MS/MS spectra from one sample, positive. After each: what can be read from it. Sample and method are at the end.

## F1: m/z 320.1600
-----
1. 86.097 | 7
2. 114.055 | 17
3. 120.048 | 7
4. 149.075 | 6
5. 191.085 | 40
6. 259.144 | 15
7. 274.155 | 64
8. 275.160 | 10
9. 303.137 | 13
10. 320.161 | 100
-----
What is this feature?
Ion C16H22N3O4+, likely [M+H]+ of C16H21N3O4; structure open. Estimated probability 0.78. Retention 122 s.
Fragment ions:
86.097: C5H12N+
114.055: C5H8NO2+
191.085: C15H11+
259.144: C15H19N2O2+ loss of CH3NO2
274.155: C15H20N3O2+ loss of CH2O2
320.161: C16H22N3O4+ precursor

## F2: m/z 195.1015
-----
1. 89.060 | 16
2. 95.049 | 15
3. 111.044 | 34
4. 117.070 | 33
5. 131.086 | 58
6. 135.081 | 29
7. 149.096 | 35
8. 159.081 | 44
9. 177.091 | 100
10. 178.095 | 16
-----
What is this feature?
Ion formula C11H15O3+; adduct and structure open. Estimated probability 1.00. Retention 130 s.
Fragment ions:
95.049: C6H7O+
111.044: C6H7O2+ loss of C5H8O
117.070: C9H9+ loss of C2H6O3
131.086: C10H11+ loss of CH2O2 + H2O
135.081: C9H11O+ loss of C2H4O2
149.096: C10H13O+ loss of CH2O2
159.081: C11H11O+ loss of 2 H2O
177.091: C11H13O2+ loss of H2O

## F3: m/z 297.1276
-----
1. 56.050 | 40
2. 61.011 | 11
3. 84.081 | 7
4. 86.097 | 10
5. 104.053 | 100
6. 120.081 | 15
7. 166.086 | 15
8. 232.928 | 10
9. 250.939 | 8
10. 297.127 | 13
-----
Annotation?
[M+H]+ of H-Met-Phe-OH (C14H20N2O3S); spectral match. c1(CC(NC(=O)C(N)CCSC)C(=O)O)ccccc1. Retention 123 s.
Fragment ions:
56.050: C3H6N+
61.011: C2H5S+
84.081: C5H10N+
86.097: C5H12N+
104.053: C4H10NS+
120.081: C8H10N+ phenylalanine immonium
166.086: C9H12NO2+
297.127: C14H21N2O3S+ precursor

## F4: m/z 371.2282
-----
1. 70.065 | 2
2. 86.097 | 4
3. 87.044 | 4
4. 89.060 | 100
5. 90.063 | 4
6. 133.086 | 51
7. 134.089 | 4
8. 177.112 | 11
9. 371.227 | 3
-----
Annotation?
[M+H]+ of C16H34O9: Octaethylene glycol, OCCOCCOCCOCCOCCOCCOCCOCCO. Estimated probability 0.92. Retention 121 s.
Fragment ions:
89.060: C4H9O2+
133.086: C6H13O3+
177.112: C8H17O4+
371.227: C16H35O9+ precursor
Candidates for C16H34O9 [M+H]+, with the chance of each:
0.92 Octaethylene glycol, OCCOCCOCCOCCOCCOCCOCCOCCO
0.08 none of these

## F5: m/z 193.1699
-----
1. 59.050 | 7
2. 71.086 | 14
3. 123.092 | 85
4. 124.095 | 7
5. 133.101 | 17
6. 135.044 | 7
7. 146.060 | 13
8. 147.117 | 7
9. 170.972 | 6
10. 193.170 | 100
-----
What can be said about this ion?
Ion formula C12H21N2+; adduct and structure open. Estimated probability 0.98. Retention 129 s.
Fragment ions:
71.086: C5H11+
123.092: C7H11N2+ loss of C5H10
133.101: C10H13+ loss of C2H8N2
147.117: C11H15+ loss of CH6N2
193.170: C12H21N2+ precursor

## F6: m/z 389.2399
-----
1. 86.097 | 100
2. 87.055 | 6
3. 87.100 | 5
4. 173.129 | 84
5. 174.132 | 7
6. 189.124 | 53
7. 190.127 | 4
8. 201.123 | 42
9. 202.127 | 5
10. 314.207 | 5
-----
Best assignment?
Ion C17H33N4O6+, likely [M+H]+ of C17H32N4O6; structure open. Estimated probability 0.98. Retention 128 s.
Fragment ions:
86.097: C5H12N+
87.055: C3H7N2O+
173.129: C8H17N2O2+
189.124: C8H17N2O3+
201.123: C9H17N2O3+
314.207: C15H28N3O4+ loss of C2H5NO2
Candidates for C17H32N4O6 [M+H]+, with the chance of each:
0.12 CC(C)CC(NC(=O)C(N)CO)C(=O)NC(CC(C)C)C(=O)NCC(=O)O (in silico)
0.03 CCC(C)C(NC(=O)C(N)CO)C(=O)NC(CC(C)C)C(=O)NCC(=O)O (in silico)
0.85 none of these

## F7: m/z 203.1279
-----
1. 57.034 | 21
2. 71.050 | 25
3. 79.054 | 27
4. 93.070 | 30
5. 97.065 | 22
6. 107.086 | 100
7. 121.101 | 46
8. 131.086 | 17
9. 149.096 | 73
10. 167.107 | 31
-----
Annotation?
Ion C10H19O4+, likely [M+H]+ of C10H18O4; structure open. Estimated probability 0.96. Retention 129 s.
Fragment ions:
57.034: C3H5O+
71.050: C4H7O+
79.054: C6H7+
93.070: C7H9+
97.065: C6H9O+
107.086: C8H11+ loss of C2H8O4
121.101: C9H13+ loss of CH6O4
131.086: C10H11+ loss of H8O4
149.096: C10H13O+ loss of 3 H2O
167.107: C10H15O2+ loss of 2 H2O

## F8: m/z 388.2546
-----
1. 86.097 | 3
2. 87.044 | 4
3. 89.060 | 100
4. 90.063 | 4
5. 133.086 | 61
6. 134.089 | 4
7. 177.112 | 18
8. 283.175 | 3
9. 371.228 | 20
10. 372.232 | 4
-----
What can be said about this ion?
[M+NH4]+ of C16H34O9: Octaethylene glycol, OCCOCCOCCOCCOCCOCCOCCOCCO. Likely class: Organooxygen compounds. Estimated probability 0.90. Retention 121 s.
Fragment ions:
89.060: C4H9O2+
133.086: C6H13O3+
177.112: C8H17O4+
371.228: C16H35O9+ loss of NH3
Candidates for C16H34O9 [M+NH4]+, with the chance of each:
0.90 Octaethylene glycol, OCCOCCOCCOCCOCCOCCOCCOCCO
0.10 none of these

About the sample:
Organism: Rattus norvegicus
Acquired on: Q Exactive
Sample metadata: material: feces
Data set: ONR RatStudy
Accession: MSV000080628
